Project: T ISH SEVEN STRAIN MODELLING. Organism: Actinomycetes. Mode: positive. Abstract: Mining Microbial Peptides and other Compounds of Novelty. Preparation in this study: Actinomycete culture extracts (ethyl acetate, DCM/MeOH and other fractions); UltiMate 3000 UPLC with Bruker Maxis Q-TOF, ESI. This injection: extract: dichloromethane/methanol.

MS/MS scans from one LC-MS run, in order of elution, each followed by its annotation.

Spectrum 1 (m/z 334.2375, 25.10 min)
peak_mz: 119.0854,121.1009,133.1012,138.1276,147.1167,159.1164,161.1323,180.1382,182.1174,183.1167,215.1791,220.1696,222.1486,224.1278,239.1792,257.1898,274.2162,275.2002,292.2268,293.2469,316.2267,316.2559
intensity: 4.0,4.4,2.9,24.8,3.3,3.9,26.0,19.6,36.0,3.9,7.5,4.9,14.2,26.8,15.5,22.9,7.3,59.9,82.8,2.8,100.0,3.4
ann: C9H11+,C9H13+,-,C9H16N+,-,-,C12H17+,C11H18NO+,C10H16NO2+,-,C16H23+,C14H22NO+,C13H20NO2+,C12H18NO3+,C18H23+ (loss of C2H9NO3),C18H25O+ (loss of C2H7NO2),C18H28NO+ (loss of C2H4O2),C18H27O2+ (loss of C2H5NO),C18H30NO2+ (loss of C2H2O),-,C20H30NO2+ (loss of H2O),-
Annotation: Composition C20H32NO3+; not identified further.

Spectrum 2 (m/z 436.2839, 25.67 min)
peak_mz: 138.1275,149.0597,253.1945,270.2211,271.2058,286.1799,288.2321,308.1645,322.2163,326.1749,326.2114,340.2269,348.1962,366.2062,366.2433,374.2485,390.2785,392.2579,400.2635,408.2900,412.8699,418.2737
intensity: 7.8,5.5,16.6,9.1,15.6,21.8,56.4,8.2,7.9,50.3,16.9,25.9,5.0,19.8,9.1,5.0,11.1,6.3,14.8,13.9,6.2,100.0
ann: C9H16N+,C9H9O2+,C19H25+,C19H28N+,C19H27O+,C18H24NO2+,C19H30NO+,C20H22NO2+,C22H28NO+,C20H24NO3+,C21H28NO2+,C22H30NO2+ (loss of C6H8O),C23H26NO2+ (loss of C5H12O),C23H28NO3+ (loss of C5H10),C24H32NO2+ (loss of C4H6O),C26H32NO+ (loss of C2H6O2),C27H36NO+ (loss of CH2O2),C26H34NO2+ (loss of C2H4O),C28H34NO+ (loss of 2 H2O),C27H38NO2+ (loss of CO),-,C28H36NO2+ (loss of H2O)
Annotation: Composition C28H38NO3+; not identified further.

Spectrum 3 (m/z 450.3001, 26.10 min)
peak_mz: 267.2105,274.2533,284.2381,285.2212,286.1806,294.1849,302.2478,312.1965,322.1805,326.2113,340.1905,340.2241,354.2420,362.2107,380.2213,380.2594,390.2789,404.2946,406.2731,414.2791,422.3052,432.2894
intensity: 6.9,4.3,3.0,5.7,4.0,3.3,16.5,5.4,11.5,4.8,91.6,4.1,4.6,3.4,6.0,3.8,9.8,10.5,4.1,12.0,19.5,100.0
ann: C20H27+,C19H32N+,-,C20H29O+,-,-,C20H32NO+,C20H26NO2+,C21H24NO2+,C21H28NO2+,C21H26NO3+,C22H30NO2+,C23H32NO2+ (loss of C6H8O),-,C24H30NO3+ (loss of C5H10),-,C27H36NO+ (loss of C2H4O2),C28H38NO+ (loss of CH2O2),C27H36NO2+ (loss of C2H4O),C29H36NO+ (loss of 2 H2O),C28H40NO2+ (loss of CO),C29H38NO2+ (loss of H2O)
Annotation: Composition C29H40NO3+; not identified further.

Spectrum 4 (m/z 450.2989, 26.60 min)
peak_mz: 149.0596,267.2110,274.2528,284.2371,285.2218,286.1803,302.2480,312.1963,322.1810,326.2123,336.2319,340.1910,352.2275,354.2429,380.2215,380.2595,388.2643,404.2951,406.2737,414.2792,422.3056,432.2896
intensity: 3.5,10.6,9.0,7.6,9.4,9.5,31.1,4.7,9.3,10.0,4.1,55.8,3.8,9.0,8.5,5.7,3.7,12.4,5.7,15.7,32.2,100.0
ann: -,C20H27+,C19H32N+,C20H30N+,C20H29O+,C18H24NO2+,C20H32NO+,C20H26NO2+,C21H24NO2+,C21H28NO2+,C23H30NO+,C21H26NO3+,-,C23H32NO2+ (loss of C6H8O),C24H30NO3+ (loss of C5H10),C25H34NO2+ (loss of C4H6O),-,C28H38NO+ (loss of CH2O2),C27H36NO2+ (loss of C2H4O),C29H36NO+ (loss of 2 H2O),C28H40NO2+ (loss of CO),C29H38NO2+ (loss of H2O)
Annotation: C29H40NO3+; most likely C29H39NO3 as [M+H]+. No structure assigned.

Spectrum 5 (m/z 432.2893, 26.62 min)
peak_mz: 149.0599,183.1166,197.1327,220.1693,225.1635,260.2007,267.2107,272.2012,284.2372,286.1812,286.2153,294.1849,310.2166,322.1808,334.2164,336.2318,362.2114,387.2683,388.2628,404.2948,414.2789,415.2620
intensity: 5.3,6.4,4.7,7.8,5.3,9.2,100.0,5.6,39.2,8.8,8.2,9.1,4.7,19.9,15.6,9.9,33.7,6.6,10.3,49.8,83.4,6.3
ann: C9H9O2+,C14H15+,C15H17+,C14H22NO+,C17H21+,C17H26NO+,C20H27+,C18H26NO+,C20H30N+,C18H24NO2+,C19H28NO+,C20H24NO+,C21H28NO+,C21H24NO2+,C23H28NO+ (loss of C6H10O),C23H30NO+ (loss of C6H8O),C24H28NO2+ (loss of C5H10),C28H35O+ (loss of CH3NO),C27H34NO+ (loss of C2H4O),C28H38NO+ (loss of CO),C29H36NO+ (loss of H2O),C29H35O2+ (loss of NH3)
Annotation: Composition C29H38NO2+; not identified further.

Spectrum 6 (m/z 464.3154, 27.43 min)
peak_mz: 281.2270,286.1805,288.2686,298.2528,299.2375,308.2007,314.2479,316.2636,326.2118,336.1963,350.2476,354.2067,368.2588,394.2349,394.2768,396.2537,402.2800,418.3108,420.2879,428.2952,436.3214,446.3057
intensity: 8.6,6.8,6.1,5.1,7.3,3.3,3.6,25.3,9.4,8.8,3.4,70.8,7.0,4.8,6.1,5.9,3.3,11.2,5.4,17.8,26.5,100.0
ann: C21H29+,C18H24NO2+,C20H34N+,C21H32N+,C21H31O+,-,-,C21H34NO+,C21H28NO2+,C22H26NO2+,-,C22H28NO3+,C24H34NO2+ (loss of C6H8O),C25H32NO3+ (loss of C5H10),-,C25H34NO3+ (loss of C5H8),-,C29H40NO+ (loss of CH2O2),C28H38NO2+ (loss of C2H4O),C30H38NO+ (loss of 2 H2O),C29H42NO2+ (loss of CO),C30H40NO2+ (loss of H2O)
Annotation: Composition C30H42NO3+; not identified further.

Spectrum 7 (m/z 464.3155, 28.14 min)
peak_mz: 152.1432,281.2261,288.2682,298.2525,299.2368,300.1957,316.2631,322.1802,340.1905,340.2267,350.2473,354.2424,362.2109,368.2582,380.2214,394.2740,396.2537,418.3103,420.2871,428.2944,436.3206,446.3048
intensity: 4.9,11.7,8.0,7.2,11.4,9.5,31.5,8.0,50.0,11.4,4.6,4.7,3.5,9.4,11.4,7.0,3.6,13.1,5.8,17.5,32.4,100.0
ann: C10H18N+,C21H29+,C20H34N+,C21H32N+,C21H31O+,C19H26NO2+,C21H34NO+,C21H24NO2+,C21H26NO3+,C22H30NO2+,C24H32NO+,C23H32NO2+,-,C24H34NO2+ (loss of C6H8O),C24H30NO3+ (loss of C6H12),C26H36NO2+ (loss of C4H6O),-,C29H40NO+ (loss of CH2O2),C28H38NO2+ (loss of C2H4O),C30H38NO+ (loss of 2 H2O),C29H42NO2+ (loss of CO),C30H40NO2+ (loss of H2O)
Annotation: Composition C30H42NO3+; not identified further.

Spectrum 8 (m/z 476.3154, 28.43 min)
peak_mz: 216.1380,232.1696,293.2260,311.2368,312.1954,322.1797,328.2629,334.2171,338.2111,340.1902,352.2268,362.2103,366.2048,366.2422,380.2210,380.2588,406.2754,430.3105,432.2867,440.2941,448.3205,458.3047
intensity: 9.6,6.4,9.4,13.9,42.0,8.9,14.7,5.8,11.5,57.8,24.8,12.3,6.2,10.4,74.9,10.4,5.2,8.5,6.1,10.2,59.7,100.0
ann: C14H18NO+,C15H22NO+,C22H29+,C22H31O+,C20H26NO2+,C21H24NO2+,C22H34NO+,C23H28NO+,C22H28NO2+,C21H26NO3+,C23H30NO2+,C24H28NO2+,C23H28NO3+,C24H32NO2+,C24H30NO3+ (loss of C7H12),C25H34NO2+ (loss of C6H8O),C27H36NO2+ (loss of C4H6O),C30H40NO+ (loss of CH2O2),C29H38NO2+ (loss of C2H4O),C31H38NO+ (loss of 2 H2O),C30H42NO2+ (loss of CO),C31H40NO2+ (loss of H2O)
Annotation: Composition C31H42NO3+; not identified further.
